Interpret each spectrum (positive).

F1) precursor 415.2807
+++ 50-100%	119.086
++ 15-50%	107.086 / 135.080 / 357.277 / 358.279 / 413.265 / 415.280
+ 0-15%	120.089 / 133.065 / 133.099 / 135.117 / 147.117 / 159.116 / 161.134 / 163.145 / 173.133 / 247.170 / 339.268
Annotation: Level 3: C24H40O4 | [M+Na]+ | ChenoDeoxyCholic acid or isomer | CC(CCC(=O)O)C1CCC2C3C(O)CC4CC(O)CCC4(C)C3CCC12C The isomer CC(CCC(=O)O)C1CCC2C3CCC4C(O)C(O)CCC4(C)C3CCC12C fits about as well. Class: Steroids and steroid derivatives. tR 7.8 min.
Peak assignments: m/z 415.280 C24H40NaO4+ precursor | m/z 247.170 C16H23O2+ | m/z 173.133 C13H17+ | m/z 159.116 C12H15+ | m/z 147.117 C11H15+ | m/z 135.117 C10H15+ | m/z 119.086 C9H11+ | m/z 107.086 C8H11+

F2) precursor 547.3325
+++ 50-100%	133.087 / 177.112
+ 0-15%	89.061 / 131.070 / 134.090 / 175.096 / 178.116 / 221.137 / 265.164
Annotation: Ion formula C24H51O13+; adduct and structure open. Likely class: Organooxygen compounds. tR 3.9 min.
Peak assignments: m/z 265.164 C12H25O6+ | m/z 221.137 C10H21O5+ | m/z 177.112 C8H17O4+ | m/z 175.096 C8H15O4+ | m/z 133.087 C6H13O3+ | m/z 131.070 C6H11O3+

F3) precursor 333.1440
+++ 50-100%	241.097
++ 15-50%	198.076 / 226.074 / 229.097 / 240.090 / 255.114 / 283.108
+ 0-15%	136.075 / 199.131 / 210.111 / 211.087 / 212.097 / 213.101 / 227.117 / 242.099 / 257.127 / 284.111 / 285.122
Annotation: C17H21N2O5+; most likely C17H20N2O5 as [M+H]+. No structure assigned. tR 4.9 min.
Peak assignments: m/z 285.122 C16H17N2O3+ (loss of CH4O2) | m/z 283.108 C16H15N2O3+ (loss of CH6O2) | m/z 257.127 C15H17N2O2+ (loss of C2H4O3) | m/z 255.114 C15H15N2O2+ (loss of C2H6O3) | m/z 241.097 C14H13N2O2+ (loss of C3H8O3) | m/z 240.090 C14H12N2O2+• | m/z 229.097 C13H13N2O2+ | m/z 227.117 C14H15N2O+ | m/z 226.074 C13H10N2O2+• | m/z 213.101 C10H15NO4+• | m/z 211.087 C13H11N2O+ | m/z 198.076 C9H12NO4+ | m/z 136.075 C8H10NO+

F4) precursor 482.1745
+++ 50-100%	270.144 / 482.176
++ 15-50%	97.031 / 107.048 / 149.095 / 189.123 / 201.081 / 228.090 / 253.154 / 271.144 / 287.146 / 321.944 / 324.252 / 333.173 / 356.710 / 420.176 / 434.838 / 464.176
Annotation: Formula only (level 4): C23H21F2N7O3, [M+H]+. tR 7.4 min.
Peak assignments: m/z 482.176 C23H22F2N7O3+ precursor | m/z 287.146 C18H20FO2+ | m/z 201.081 C4H11F2N4O3+ | m/z 107.048 C7H7O+ | m/z 97.031 C5H4FN+•

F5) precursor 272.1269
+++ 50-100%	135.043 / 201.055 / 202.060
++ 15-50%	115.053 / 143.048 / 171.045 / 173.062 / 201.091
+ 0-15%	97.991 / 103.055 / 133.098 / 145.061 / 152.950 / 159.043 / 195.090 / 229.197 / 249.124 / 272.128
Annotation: Ion formula C16H18NO3+; adduct and structure open. Likely class: Benzodioxoles. tR 6.9 min.
Peak assignments: m/z 272.128 C16H18NO3+ precursor | m/z 201.091 C13H13O2+ (loss of C3H5NO) | m/z 201.055 C12H9O3+ (loss of C4H9N) | m/z 171.045 C11H7O2+ | m/z 143.048 C10H7O+ | m/z 135.043 C8H7O2+ | m/z 115.053 C9H7+

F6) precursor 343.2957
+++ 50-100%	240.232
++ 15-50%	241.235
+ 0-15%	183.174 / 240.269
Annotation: Ion formula C19H39N2O3+; adduct and structure open. Likely class: Carboxylic acids and derivatives. tR 7.1 min.
Peak assignments: m/z 240.269 C16H34N+ | m/z 240.232 C15H30NO+ | m/z 183.174 C12H23O+

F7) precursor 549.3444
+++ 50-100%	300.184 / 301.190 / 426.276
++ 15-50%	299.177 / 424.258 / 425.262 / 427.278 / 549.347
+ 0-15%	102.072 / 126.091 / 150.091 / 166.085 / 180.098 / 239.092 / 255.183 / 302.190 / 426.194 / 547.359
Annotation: C32H45N4O4+; most likely C32H44N4O4 as [M+H]+. No structure assigned. Likely class: Tetrapyrroles and derivatives. tR 6.2 min.
Peak assignments: m/z 549.347 C32H45N4O4+ precursor | m/z 426.276 C25H36N3O3+ | m/z 424.258 C25H34N3O3+ | m/z 301.190 C18H25N2O2+ | m/z 300.184 C18H24N2O2+• | m/z 299.177 C18H23N2O2+ | m/z 239.092 C13H11N4O+ | m/z 180.098 C5H14N3O4+ | m/z 150.091 C9H12NO+ | m/z 126.091 C7H12NO+

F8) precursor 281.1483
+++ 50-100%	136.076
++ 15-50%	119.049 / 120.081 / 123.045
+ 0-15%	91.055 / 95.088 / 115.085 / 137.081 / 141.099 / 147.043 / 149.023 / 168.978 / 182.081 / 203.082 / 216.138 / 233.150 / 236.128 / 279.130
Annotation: C14H21N2O4+; most likely C14H20N2O4 as [M+H]+. No structure assigned. Likely class: Carboxylic acids and derivatives. tR 0.7 min.
Peak assignments: m/z 236.128 C13H18NO3+ (loss of CH3NO) | m/z 203.082 C11H11N2O2+ (loss of C3H10O2) | m/z 182.081 C9H12NO3+ (loss of C5H9NO) | m/z 149.023 C8H5O3+ | m/z 147.043 C9H7O2+ | m/z 136.076 C8H10NO+ | m/z 123.045 C7H7O2+ | m/z 120.081 C8H10N+ | m/z 119.049 C8H7O+ | m/z 91.055 C7H7+
Structure candidates for C14H20N2O4 [M+H]+, most likely first: Val-Tyr, CC(C)C(N)C(=O)NC(Cc1ccc(O)cc1)C(=O)O 0.09 | 2-(5-aminopentanoylamino)-3-(4-hydroxyphenyl)propanoic acid, NCCCCC(=O)NC(Cc1ccc(O)cc1)C(=O)O 0.04 | not listed 0.87

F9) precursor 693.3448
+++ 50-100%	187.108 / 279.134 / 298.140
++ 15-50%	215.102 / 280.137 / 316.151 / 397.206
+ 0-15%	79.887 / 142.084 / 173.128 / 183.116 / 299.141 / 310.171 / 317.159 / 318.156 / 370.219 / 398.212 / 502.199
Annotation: C32H49N6O11+; most likely C32H48N6O11 as [M+H]+. No structure assigned. Likely class: Polypeptides. tR 3.9 min.
Peak assignments: m/z 316.151 C13H22N3O6+ | m/z 310.171 C10H24N5O6+ | m/z 298.140 C13H20N3O5+ | m/z 187.108 C8H15N2O3+ | m/z 173.128 C8H17N2O2+
Structure candidates for C32H48N6O11 [M+H]+, most likely first: CC(C)C(NC(=O)C(N)CC(=O)O)C(=O)NC(C(=O)NC(C(=O)N1CCCC1C(=O)NC(Cc1ccc(O)cc1)C(=O)O)C(C)C)C(C)O (in silico) 0.20 | not listed 0.80

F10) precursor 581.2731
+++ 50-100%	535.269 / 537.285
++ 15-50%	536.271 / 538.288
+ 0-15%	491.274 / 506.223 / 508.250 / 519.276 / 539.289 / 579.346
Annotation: C34H37N4O5+; most likely C34H36N4O5 as [M+H]+. No structure assigned. tR 11.1 min.
Peak assignments: m/z 537.285 C33H37N4O3+ (loss of CO2) | m/z 535.269 C33H35N4O3+ (loss of CH2O2) | m/z 519.276 C33H35N4O2+ (loss of CH2O3) | m/z 508.250 C33H34NO4+ (loss of CH3N3O)
Structure candidates for C34H36N4O5 [M+H]+, most likely first: C=Cc1c2[nH]c(c1C)C=C1NC(=C3c4[nH]c(c(C)c4C(=O)C3C(=O)O)C=c3[nH]c(c(C)c3CC)=C2)C(CCC(=O)O)C1C 0.44 | C=Cc1c(C)c2cc3nc(c(CC(=O)O)c4[nH]c(cc5nc(cc1[nH]2)C(C)=C5CC)c(C)c4C(=O)O)C(CCC=O)C3C 0.08 | CCC1=C(C)c2cc3nc(cc4[nH]c(c5c6[nH]c(cc1n2)c(C)c6C(=O)OC5=O)C(CCC(=O)O)C4C)C(C)=C3C(C)C 0.08 | not listed 0.40

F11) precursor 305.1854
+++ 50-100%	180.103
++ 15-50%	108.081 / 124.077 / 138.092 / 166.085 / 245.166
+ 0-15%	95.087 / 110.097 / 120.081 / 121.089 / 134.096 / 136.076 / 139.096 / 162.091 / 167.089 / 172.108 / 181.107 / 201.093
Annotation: Ion formula C17H25N2O3+; adduct and structure open. tR 4.6 min.
Peak assignments: m/z 245.166 C15H21N2O+ (loss of C2H4O2) | m/z 180.103 C10H14NO2+ | m/z 162.091 C10H12NO+ | m/z 138.092 C8H12NO+ | m/z 136.076 C8H10NO+ | m/z 134.096 C9H12N+ | m/z 124.077 C7H10NO+ | m/z 120.081 C8H10N+ | m/z 110.097 C7H12N+ | m/z 108.081 C7H10N+

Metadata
Species: Homo sapiens
Mass spectrometer: maXis
Study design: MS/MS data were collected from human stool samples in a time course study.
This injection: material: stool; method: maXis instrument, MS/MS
Data set: Human Stool Study from Human Stool
Keywords: Human, Time Course, Stool
